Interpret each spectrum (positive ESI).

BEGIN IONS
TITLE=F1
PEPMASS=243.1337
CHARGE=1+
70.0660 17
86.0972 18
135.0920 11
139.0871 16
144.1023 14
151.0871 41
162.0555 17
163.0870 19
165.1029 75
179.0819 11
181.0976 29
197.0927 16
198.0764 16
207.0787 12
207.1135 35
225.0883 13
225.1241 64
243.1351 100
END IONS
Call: The ion is C11H19N2O4+. It comes off at 329 s.
Peaks:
- 70.0660 C4H8N+
- 86.0972 C5H12N+
- 135.0920 C8H11N2+
- 139.0871 C7H11N2O+
- 144.1023 C7H14NO2+
- 151.0871 C8H11N2O+
- 162.0555 C9H8NO2+
- 163.0870 C9H11N2O+
- 165.1029 C9H13N2O+
- 179.0819 C9H11N2O2+
- 181.0976 C9H13N2O2+
- 197.0927 C9H13N2O3+
- 198.0764 C9H12NO4+
- 207.1135 C11H15N2O2+
- 225.1241 C11H17N2O3+
- 243.1351 precursor

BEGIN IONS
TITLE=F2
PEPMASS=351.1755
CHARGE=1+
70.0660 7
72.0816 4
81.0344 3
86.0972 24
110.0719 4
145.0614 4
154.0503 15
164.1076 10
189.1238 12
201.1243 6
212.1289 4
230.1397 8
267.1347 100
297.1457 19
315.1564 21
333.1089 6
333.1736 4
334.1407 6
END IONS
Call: C14H27N2O8+; most likely C14H26N2O8 as [M+H]+. No structure assigned. It comes off at 331 s.
Peaks:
- 70.0660 C4H8N+
- 86.0972 C5H12N+
- 154.0503 C7H8NO3+
- 164.1076 C10H14NO+
- 189.1238 C8H17N2O3+
- 201.1243 C9H17N2O3+
- 230.1397 C11H20NO4+
- 267.1347 C13H19N2O4+
- 297.1457 C14H21N2O5+
- 315.1564 C14H23N2O6+
Ranked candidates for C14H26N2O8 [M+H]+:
- CC(C)CC(NCC(=O)C(O)C(O)C(O)CO)C(=O)NCC(=O)O (in silico), p=0.10
- CC(C)CC(NC(C=O)C(O)C(O)C(O)CO)C(=O)NCC(=O)O (in silico), p=0.03
- other, p=0.87

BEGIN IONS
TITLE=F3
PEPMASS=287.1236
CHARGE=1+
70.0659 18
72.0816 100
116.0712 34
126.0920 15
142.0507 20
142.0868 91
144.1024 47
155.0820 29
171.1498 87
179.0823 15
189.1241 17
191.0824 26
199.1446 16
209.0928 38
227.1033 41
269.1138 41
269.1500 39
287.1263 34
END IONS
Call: The ion is C12H19N2O6+. It comes off at 331 s.
Peaks:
- 70.0659 C4H8N+
- 72.0816 C4H10N+
- 116.0712 C5H10NO2+
- 126.0920 C7H12NO+
- 142.0507 C6H8NO3+
- 142.0868 C7H12NO2+
- 144.1024 C7H14NO2+
- 155.0820 C7H11N2O2+
- 171.1498 C9H19N2O+
- 179.0823 C9H11N2O2+
- 189.1241 C8H17N2O3+
- 191.0824 C10H11N2O2+
- 199.1446 C10H19N2O2+
- 209.0928 C10H13N2O3+
- 227.1033 C10H15N2O4+
- 269.1138 C12H17N2O5+
- 287.1263 precursor

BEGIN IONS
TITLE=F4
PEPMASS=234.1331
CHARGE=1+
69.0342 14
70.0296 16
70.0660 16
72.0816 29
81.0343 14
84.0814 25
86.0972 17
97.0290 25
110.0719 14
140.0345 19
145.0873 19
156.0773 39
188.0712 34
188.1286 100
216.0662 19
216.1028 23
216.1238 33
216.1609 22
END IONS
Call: C10H20NO5+; most likely C10H19NO5 as [M+H]+. No structure assigned. It comes off at 332 s.
Peaks:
- 69.0342 C4H5O+
- 70.0296 C3H4NO+
- 70.0660 C4H8N+
- 72.0816 C4H10N+
- 81.0343 C5H5O+
- 84.0814 C5H10N+
- 86.0972 C5H12N+
- 97.0290 C5H5O2+
- 145.0873 C7H13O3+
- 188.1286 C9H18NO3+
- 216.1238 C10H18NO4+

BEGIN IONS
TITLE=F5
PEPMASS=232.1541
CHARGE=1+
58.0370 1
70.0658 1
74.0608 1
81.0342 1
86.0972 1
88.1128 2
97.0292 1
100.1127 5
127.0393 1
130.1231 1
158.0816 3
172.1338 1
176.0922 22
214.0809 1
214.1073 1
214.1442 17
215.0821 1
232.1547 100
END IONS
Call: The ion is C11H22NO4+. It comes off at 332 s.
Peaks:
- 70.0658 C4H8N+
- 74.0608 C3H8NO+
- 81.0342 C5H5O+
- 86.0972 C5H12N+
- 88.1128 C5H14N+
- 97.0292 C5H5O2+
- 100.1127 C6H14N+
- 130.1231 C7H16NO+
- 158.0816 C7H12NO3+
- 172.1338 C9H18NO2+
- 176.0922 C7H14NO4+
- 214.1442 C11H20NO3+
- 232.1547 precursor

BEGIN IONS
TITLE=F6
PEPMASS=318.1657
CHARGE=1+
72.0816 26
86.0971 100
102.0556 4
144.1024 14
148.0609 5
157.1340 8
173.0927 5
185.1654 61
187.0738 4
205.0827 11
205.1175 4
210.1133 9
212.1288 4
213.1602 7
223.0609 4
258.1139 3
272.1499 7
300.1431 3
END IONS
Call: C13H24N3O6+; most likely C13H23N3O6 as [M+H]+. No structure assigned. Likely class: Polypeptides. It comes off at 333 s.
Peaks:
- 72.0816 C4H10N+
- 86.0971 C5H12N+
- 144.1024 C7H14NO2+
- 148.0609 C5H10NO4+
- 157.1340 C8H17N2O+
- 173.0927 C7H13N2O3+
- 185.1654 C10H21N2O+
- 205.0827 C7H13N2O5+
- 210.1133 C11H16NO3+
- 213.1602 C11H21N2O2+

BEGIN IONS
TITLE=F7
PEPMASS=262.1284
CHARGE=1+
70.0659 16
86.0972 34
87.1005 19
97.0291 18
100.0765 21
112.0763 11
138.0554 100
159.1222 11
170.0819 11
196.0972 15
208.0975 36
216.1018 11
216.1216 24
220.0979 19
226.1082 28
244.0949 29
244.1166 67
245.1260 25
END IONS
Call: The ion is C11H20NO6+. May be an in-source fragment. It comes off at 337 s.
Peaks:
- 70.0659 C4H8N+
- 86.0972 C5H12N+
- 97.0291 C5H5O2+
- 100.0765 C5H10NO+
- 112.0763 C6H10NO+
- 138.0554 C7H8NO2+
- 170.0819 C8H12NO3+
- 196.0972 C10H14NO3+
- 208.0975 C11H14NO3+
- 226.1082 C11H16NO4+
- 244.0949 C11H16O6+•

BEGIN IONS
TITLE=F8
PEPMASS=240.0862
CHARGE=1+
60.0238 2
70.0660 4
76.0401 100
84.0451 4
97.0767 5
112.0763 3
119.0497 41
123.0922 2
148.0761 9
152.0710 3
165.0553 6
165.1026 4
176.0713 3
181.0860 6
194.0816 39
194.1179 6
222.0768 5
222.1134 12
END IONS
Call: C11H14NO5+; most likely C11H13NO5 as [M+H]+. No structure assigned. It comes off at 337 s.
Peaks:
- 76.0401 C2H6NO2+
- 119.0497 C8H7O+
- 148.0761 C9H10NO+
- 165.0553 C9H9O3+
- 181.0860 C10H13O3+
- 194.0816 C10H12NO3+
- 222.0768 C11H12NO4+

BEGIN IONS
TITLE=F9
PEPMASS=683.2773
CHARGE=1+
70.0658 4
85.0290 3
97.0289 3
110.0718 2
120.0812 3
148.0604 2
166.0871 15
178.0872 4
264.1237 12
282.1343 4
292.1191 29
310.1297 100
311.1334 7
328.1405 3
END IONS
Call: No confident match or formula. It comes off at 339 s.

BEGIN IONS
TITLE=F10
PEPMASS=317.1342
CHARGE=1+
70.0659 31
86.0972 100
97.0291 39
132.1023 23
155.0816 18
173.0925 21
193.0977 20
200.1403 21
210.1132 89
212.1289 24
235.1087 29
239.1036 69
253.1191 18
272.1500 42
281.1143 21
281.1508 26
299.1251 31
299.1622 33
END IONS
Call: Best ion formula, uncertain: C13H21N2O7+. It comes off at 341 s.
Peaks:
- 70.0659 C4H8N+
- 86.0972 C5H12N+
- 97.0291 C5H5O2+
- 132.1023 C6H14NO2+
- 155.0816 C7H11N2O2+
- 173.0925 C7H13N2O3+
- 193.0977 C10H13N2O2+
- 210.1132 C11H16NO3+
- 212.1289 C11H18NO3+
- 235.1087 C12H15N2O3+
- 239.1036 C11H15N2O4+
- 253.1191 C12H17N2O4+
- 281.1143 C13H17N2O5+
- 299.1251 C13H19N2O6+

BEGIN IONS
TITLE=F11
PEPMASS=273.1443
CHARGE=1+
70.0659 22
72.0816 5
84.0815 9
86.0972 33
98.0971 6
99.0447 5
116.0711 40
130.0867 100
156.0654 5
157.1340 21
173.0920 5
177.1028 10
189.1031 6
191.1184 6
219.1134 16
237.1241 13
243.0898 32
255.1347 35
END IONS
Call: C12H21N2O5+; most likely C12H20N2O5 as [M+H]+. No structure assigned. It comes off at 343 s.
Peaks:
- 70.0659 C4H8N+
- 72.0816 C4H10N+
- 84.0815 C5H10N+
- 86.0972 C5H12N+
- 98.0971 C6H12N+
- 99.0447 C5H7O2+
- 116.0711 C5H10NO2+
- 130.0867 C6H12NO2+
- 156.0654 C7H10NO3+
- 157.1340 C8H17N2O+
- 173.0920 C7H13N2O3+
- 177.1028 C10H13N2O+
- 189.1031 C11H13N2O+
- 191.1184 C11H15N2O+
- 219.1134 C12H15N2O2+
- 237.1241 C12H17N2O3+
- 255.1347 C12H19N2O4+

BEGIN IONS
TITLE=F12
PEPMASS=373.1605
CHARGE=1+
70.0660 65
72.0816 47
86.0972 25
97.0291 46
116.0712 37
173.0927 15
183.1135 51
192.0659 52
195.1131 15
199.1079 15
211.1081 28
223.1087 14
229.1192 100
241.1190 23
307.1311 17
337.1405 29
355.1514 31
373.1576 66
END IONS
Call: Unknown. It comes off at 344 s.

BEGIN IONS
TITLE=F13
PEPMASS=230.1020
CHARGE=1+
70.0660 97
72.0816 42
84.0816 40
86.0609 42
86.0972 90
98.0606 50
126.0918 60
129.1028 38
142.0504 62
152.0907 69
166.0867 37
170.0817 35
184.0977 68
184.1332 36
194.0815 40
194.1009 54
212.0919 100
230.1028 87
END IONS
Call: C10H16NO5+; most likely C10H15NO5 as [M+H]+. No structure assigned. It comes off at 344 s.
Peaks:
- 70.0660 C4H8N+
- 72.0816 C4H10N+
- 84.0816 C5H10N+
- 86.0609 C4H8NO+
- 86.0972 C5H12N+
- 98.0606 C5H8NO+
- 126.0918 C7H12NO+
- 142.0504 C6H8NO3+
- 166.0867 C9H12NO2+
- 170.0817 C8H12NO3+
- 184.0977 C9H14NO3+
- 194.0815 C10H12NO3+
- 212.0919 C10H14NO4+
- 230.1028 precursor

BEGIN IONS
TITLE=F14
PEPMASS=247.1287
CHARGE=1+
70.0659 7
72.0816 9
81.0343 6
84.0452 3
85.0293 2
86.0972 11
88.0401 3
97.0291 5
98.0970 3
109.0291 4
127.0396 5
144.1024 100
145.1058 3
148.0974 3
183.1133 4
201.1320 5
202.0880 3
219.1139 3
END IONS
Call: C10H19N2O5+; most likely C10H18N2O5 as [M+H]+. No structure assigned. It comes off at 344 s.
Peaks:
- 70.0659 C4H8N+
- 72.0816 C4H10N+
- 81.0343 C5H5O+
- 86.0972 C5H12N+
- 97.0291 C5H5O2+
- 127.0396 C6H7O3+
- 144.1024 C7H14NO2+

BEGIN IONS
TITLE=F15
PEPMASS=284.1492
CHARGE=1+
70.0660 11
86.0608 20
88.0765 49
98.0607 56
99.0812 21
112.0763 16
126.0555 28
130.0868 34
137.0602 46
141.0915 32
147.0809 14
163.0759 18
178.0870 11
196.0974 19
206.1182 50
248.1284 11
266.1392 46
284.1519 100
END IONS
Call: C14H22NO5+; most likely C14H21NO5 as [M+H]+. No structure assigned. It comes off at 345 s.
Peaks:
- 70.0660 C4H8N+
- 86.0608 C4H8NO+
- 88.0765 C4H10NO+
- 98.0607 C5H8NO+
- 99.0812 C6H11O+
- 112.0763 C6H10NO+
- 126.0555 C6H8NO2+
- 130.0868 C6H12NO2+
- 137.0602 C8H9O2+
- 141.0915 C8H13O2+
- 147.0809 C10H11O+
- 163.0759 C10H11O2+
- 178.0870 C10H12NO2+
- 196.0974 C10H14NO3+
- 206.1182 C12H16NO2+
- 248.1284 C14H18NO3+
- 266.1392 C14H20NO4+
- 284.1519 precursor

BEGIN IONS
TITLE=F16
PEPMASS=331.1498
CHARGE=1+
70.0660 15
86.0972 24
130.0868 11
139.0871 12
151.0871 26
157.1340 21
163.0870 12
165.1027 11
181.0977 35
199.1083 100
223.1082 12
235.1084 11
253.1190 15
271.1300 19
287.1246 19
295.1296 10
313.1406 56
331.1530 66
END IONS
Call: The ion is C14H23N2O7+. It comes off at 345 s.
Peaks:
- 70.0660 C4H8N+
- 86.0972 C5H12N+
- 130.0868 C6H12NO2+
- 139.0871 C7H11N2O+
- 151.0871 C8H11N2O+
- 157.1340 C8H17N2O+
- 163.0870 C9H11N2O+
- 165.1027 C9H13N2O+
- 181.0977 C9H13N2O2+
- 199.1083 C9H15N2O3+
- 223.1082 C11H15N2O3+
- 235.1084 C12H15N2O3+
- 253.1190 C12H17N2O4+
- 271.1300 C12H19N2O5+
- 287.1246 C12H19N2O6+
- 295.1296 C14H19N2O5+
- 313.1406 C14H21N2O6+
- 331.1530 precursor

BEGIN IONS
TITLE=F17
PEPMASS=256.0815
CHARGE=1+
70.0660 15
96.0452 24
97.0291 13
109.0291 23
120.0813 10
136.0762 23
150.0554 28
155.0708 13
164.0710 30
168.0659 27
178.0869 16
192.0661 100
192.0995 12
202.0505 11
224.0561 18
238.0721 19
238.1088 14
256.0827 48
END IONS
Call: The ion is C11H14NO6+. It comes off at 345 s.
Peaks:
- 70.0660 C4H8N+
- 96.0452 C5H6NO+
- 97.0291 C5H5O2+
- 109.0291 C6H5O2+
- 120.0813 C8H10N+
- 136.0762 C8H10NO+
- 150.0554 C8H8NO2+
- 155.0708 C8H11O3+
- 164.0710 C9H10NO2+
- 168.0659 C8H10NO3+
- 178.0869 C10H12NO2+
- 192.0661 C10H10NO3+
- 202.0505 C11H8NO3+
- 224.0561 C10H10NO5+
- 238.0721 C11H12NO5+
- 256.0827 precursor

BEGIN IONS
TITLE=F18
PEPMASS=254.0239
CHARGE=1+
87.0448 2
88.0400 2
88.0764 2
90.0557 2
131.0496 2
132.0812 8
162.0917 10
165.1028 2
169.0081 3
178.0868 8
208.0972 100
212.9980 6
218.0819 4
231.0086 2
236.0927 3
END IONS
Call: Unassigned. It comes off at 346 s.

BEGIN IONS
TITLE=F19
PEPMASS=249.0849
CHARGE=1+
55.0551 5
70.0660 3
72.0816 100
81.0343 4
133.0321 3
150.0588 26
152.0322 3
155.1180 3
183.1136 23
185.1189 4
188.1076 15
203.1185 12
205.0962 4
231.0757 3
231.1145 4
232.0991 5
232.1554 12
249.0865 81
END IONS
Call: Unassigned. It comes off at 348 s.

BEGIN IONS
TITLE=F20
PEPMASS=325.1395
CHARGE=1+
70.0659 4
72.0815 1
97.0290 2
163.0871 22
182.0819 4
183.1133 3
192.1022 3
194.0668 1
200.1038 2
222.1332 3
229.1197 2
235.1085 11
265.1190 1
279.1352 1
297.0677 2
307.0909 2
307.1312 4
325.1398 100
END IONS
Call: Best ion formula, uncertain: C15H21N2O6+. It comes off at 348 s.
Peaks:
- 70.0659 C4H8N+
- 72.0815 C4H10N+
- 97.0290 C5H5O2+
- 163.0871 C9H11N2O+
- 182.0819 C9H12NO3+
- 183.1133 C9H15N2O2+
- 192.1022 C11H14NO2+
- 194.0668 C6H12NO6+
- 229.1197 C10H17N2O4+
- 235.1085 C12H15N2O3+
- 265.1190 C13H17N2O4+
- 279.1352 C14H19N2O4+
- 307.1312 C15H19N2O5+
- 325.1398 precursor

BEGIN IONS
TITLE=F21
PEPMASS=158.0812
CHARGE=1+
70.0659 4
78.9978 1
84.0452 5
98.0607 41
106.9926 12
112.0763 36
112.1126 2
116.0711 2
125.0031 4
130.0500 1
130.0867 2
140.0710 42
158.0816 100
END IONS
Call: C7H12NO3+; most likely C7H11NO3 as [M+H]+. No structure assigned. It comes off at 349 s.
Peaks:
- 70.0659 C4H8N+
- 84.0452 C4H6NO+
- 98.0607 C5H8NO+
- 112.0763 C6H10NO+
- 116.0711 C5H10NO2+
- 130.0867 C6H12NO2+
- 140.0710 C7H10NO2+
- 158.0816 precursor

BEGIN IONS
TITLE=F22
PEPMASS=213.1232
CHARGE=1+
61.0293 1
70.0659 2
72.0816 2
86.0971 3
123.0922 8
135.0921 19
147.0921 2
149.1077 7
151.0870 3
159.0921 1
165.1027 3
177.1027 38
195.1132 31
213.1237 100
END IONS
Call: The ion is C10H17N2O3+. Likely class: Diazines. May be an in-source fragment. It comes off at 350 s.
Peaks:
- 70.0659 C4H8N+
- 72.0816 C4H10N+
- 86.0971 C5H12N+
- 123.0922 C7H11N2+
- 135.0921 C8H11N2+
- 147.0921 C9H11N2+
- 149.1077 C9H13N2+
- 151.0870 C8H11N2O+
- 165.1027 C9H13N2O+
- 177.1027 C10H13N2O+
- 195.1132 C10H15N2O2+
- 213.1237 precursor

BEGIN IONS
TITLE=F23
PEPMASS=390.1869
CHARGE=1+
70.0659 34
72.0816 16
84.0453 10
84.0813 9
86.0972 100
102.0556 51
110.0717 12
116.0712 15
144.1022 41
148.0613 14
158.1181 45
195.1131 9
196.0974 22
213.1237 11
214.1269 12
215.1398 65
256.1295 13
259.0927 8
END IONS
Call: C16H28N3O8+; most likely C16H27N3O8 as [M+H]+. No structure assigned. It comes off at 351 s.
Peaks:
- 70.0659 C4H8N+
- 72.0816 C4H10N+
- 84.0453 C4H6NO+
- 84.0813 C5H10N+
- 86.0972 C5H12N+
- 102.0556 C4H8NO2+
- 110.0717 C5H8N3+
- 116.0712 C5H10NO2+
- 144.1022 C7H14NO2+
- 148.0613 C5H10NO4+
- 158.1181 C8H16NO2+
- 195.1131 C10H15N2O2+
- 196.0974 C10H14NO3+
- 213.1237 C10H17N2O3+
- 215.1398 C10H19N2O3+
- 256.1295 C11H18N3O4+
- 259.0927 C10H15N2O6+

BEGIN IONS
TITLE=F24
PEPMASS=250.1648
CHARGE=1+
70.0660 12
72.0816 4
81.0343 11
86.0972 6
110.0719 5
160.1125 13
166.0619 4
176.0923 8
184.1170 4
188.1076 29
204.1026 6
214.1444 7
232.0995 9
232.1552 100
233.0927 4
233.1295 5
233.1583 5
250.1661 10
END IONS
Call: C11H24NO5+; most likely C11H23NO5 as [M+H]+. No structure assigned. It comes off at 351 s.
Peaks:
- 70.0660 C4H8N+
- 72.0816 C4H10N+
- 81.0343 C5H5O+
- 86.0972 C5H12N+
- 160.1125 C11H14N+
- 176.0923 C7H14NO4+
- 214.1444 C11H20NO3+
- 232.1552 C11H22NO4+
- 250.1661 precursor

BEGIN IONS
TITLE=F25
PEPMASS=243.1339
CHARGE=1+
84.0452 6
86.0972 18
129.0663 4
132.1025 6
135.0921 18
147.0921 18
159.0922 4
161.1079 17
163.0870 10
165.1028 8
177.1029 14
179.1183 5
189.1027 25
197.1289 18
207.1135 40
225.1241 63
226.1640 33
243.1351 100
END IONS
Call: C11H19N2O4+; most likely C11H18N2O4 as [M+H]+. No structure assigned. It comes off at 353 s.
Peaks:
- 84.0452 C4H6NO+
- 86.0972 C5H12N+
- 129.0663 C5H9N2O2+
- 132.1025 C6H14NO2+
- 135.0921 C8H11N2+
- 147.0921 C9H11N2+
- 159.0922 C10H11N2+
- 161.1079 C10H13N2+
- 163.0870 C9H11N2O+
- 165.1028 C9H13N2O+
- 177.1029 C10H13N2O+
- 179.1183 C10H15N2O+
- 189.1027 C11H13N2O+
- 197.1289 C10H17N2O2+
- 207.1135 C11H15N2O2+
- 225.1241 C11H17N2O3+
- 243.1351 precursor

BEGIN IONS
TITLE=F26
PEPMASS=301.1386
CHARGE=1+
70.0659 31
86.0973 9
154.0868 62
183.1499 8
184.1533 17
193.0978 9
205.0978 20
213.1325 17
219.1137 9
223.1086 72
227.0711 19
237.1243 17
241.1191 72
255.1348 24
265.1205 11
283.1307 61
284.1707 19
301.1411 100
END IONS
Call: C13H21N2O6+; most likely C13H20N2O6 as [M+H]+. No structure assigned. It comes off at 360 s.
Peaks:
- 70.0659 C4H8N+
- 86.0973 C5H12N+
- 154.0868 C8H12NO2+
- 183.1499 C10H19N2O+
- 193.0978 C10H13N2O2+
- 205.0978 C11H13N2O2+
- 219.1137 C12H15N2O2+
- 223.1086 C11H15N2O3+
- 237.1243 C12H17N2O3+
- 241.1191 C11H17N2O4+
- 255.1348 C12H19N2O4+
- 265.1205 C13H17N2O4+
- 283.1307 C13H19N2O5+
- 301.1411 precursor

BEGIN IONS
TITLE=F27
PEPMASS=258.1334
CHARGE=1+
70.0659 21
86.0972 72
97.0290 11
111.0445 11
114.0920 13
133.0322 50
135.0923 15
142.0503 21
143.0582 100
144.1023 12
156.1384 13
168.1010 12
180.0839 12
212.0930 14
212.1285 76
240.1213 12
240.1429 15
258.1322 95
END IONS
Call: No confident match or formula. It comes off at 361 s.

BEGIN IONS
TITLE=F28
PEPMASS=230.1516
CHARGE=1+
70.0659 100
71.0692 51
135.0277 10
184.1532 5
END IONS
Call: Unassigned. It comes off at 363 s.

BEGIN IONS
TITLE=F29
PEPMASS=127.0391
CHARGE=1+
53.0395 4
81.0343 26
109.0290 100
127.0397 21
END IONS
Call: The ion is C6H7O3+. It comes off at 364 s.
Peaks:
- 53.0395 C4H5+
- 81.0343 C5H5O+
- 109.0290 C6H5O2+
- 127.0397 precursor

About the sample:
Source given for the study: cereal vinegar sediment (food)
MS platform: Q Exactive HF-X
Preparation in this study: 100 mg sediment extracted with 80% methanol containing 2-chlorophenylalanine, bead grinding, ultrasonication, centrifugation, 0.22 um filtration. Vanquish UHPLC, HSS T3 column, Q Exactive HF-X, positive mode, DDA HCD.
Study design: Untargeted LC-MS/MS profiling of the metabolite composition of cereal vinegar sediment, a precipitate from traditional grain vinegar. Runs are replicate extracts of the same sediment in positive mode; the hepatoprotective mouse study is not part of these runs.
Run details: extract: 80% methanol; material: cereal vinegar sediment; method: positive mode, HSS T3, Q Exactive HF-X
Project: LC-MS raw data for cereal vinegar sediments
Keywords: cereal vinegar sediment, LC-MS
